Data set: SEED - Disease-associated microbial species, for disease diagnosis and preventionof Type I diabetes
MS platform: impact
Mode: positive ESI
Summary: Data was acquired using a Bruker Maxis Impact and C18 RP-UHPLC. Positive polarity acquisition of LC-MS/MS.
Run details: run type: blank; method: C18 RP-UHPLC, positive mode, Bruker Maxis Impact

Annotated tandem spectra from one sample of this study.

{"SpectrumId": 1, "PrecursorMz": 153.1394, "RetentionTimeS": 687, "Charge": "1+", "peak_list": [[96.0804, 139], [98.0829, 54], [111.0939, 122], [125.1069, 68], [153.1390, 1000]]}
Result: Composition C9H17N2+; not identified further. Likely class: Azepanes. (p = 1.00).
Peak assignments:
- m/z 153.1390 precursor
- m/z 125.1069 C7H13N2+
- m/z 96.0804 C6H10N+

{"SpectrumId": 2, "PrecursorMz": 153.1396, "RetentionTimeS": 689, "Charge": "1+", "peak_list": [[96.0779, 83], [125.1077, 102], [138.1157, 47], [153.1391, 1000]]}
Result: Composition C9H17N2+; not identified further. (p = 1.00).
Peak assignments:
- m/z 153.1391 precursor
- m/z 125.1077 C7H13N2+
